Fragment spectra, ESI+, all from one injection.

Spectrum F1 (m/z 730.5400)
601.518; I=100 C39H69O4+
184.073; I=56 C5H15NO4P+
81.070; I=29 C6H9+
95.086; I=22 C7H11+
575.498; I=21
109.101; I=14 C8H13+
93.070; I=7 C7H9+
121.101; I=6 C9H13+
97.101; I=6 C7H13+
169.026; I=5 C4H10O5P+
79.054; I=5 C6H7+
83.086; I=5 C6H11+
135.117; I=4 C10H15+
472.579; I=3
536.447; I=3
350.393; I=3
109.094; I=3
123.116; I=3
Interpretation: Fragments are those of a phosphatidylcholine. Mass fits PC 32:2, C40H76NO8P, as [M+H]+. tR 5.2 min.

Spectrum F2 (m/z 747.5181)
575.504; I=100 C37H67O4+
95.085; I=25 C7H11+
81.070; I=24 C6H9+
109.101; I=13 C8H13+
83.085; I=8 C6H11+
123.117; I=7 C9H15+
85.101; I=5 C6H13+
93.070; I=4
97.101; I=4
121.101; I=3
447.349; I=3
313.274; I=3
91.054; I=2
79.054; I=2
239.237; I=2
107.085; I=2
137.132; I=2
Interpretation: Ion C40H76O10P+, likely [M+H]+ of C40H75O10P; structure open. Confidence 0.95. tR 5.2 min.

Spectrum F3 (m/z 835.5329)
575.503; I=100 C37H67O4+
95.086; I=28 C7H11+
81.070; I=27 C6H9+
109.101; I=15 C8H13+
85.101; I=8 C6H13+
123.117; I=7 C9H15+
83.086; I=7 C6H11+
93.070; I=6 C7H9+
121.101; I=4 C9H13+
263.237; I=4 C18H31O+
79.054; I=4 C6H7+
97.101; I=4
239.237; I=4
107.086; I=4
137.133; I=4
133.101; I=3
313.274; I=3
91.054; I=3
Interpretation: Ion C43H80O13P+, likely [M+H]+ of C43H79O13P; structure open. Confidence 0.99. tR 5.2 min.

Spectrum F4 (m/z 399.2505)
199.073; I=100 C6H16O5P+
83.086; I=46 C6H11+
101.096; I=37 C6H13O+
299.162; I=36 C12H28O6P+
143.010; I=19 C2H8O5P+
98.984; I=16 H4O4P+
125.000; I=8 C2H6O4P+
243.099; I=4 C8H20O6P+
155.107; I=2
399.252; I=2 C18H40O7P+ precursor
Interpretation: [M+H]+ of Tri(butoxyethyl)phosphate (C18H39O7P); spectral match. CCCCOCCOP(=O)(OCCOCCCC)OCCOCCCC. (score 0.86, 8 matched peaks). tR 5.3 min.

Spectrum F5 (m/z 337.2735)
337.273; I=100 C21H37O3+ precursor
81.070; I=55 C6H9+
95.086; I=50 C7H11+
83.086; I=21 C6H11+
109.101; I=18 C8H13+
97.101; I=14 C7H13+
93.070; I=12 C7H9+
121.101; I=11 C9H13+
123.117; I=11 C9H15+
133.102; I=11 C10H13+
107.085; I=10 C8H11+
79.054; I=9 C6H7+
91.054; I=8 C7H7+
147.117; I=6 C11H15+
135.117; I=6 C10H15+
149.132; I=6 C11H17+
263.237; I=5 C18H31O+ loss of C3H6O2
161.132; I=3 C12H17+
105.070; I=3 C8H9+
119.085; I=3 C9H11+
137.133; I=3 C10H17+
175.148; I=3 C13H19+
245.227; I=3 C18H29+ loss of C3H8O3
97.065; I=3 C6H9O+
111.117; I=2 C8H15+
291.193; I=2
83.049; I=2
206.240; I=2
Interpretation: Composition C21H37O3+; not identified further. Confidence 1.00. tR 5.3 min.

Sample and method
Organism or sample type: Zea mays, Bacillus subtilis
MS platform: Q-Exactive
Preparation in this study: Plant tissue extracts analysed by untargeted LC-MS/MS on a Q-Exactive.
Material: root
Time: time point T3
Title: Corn Time Laps II
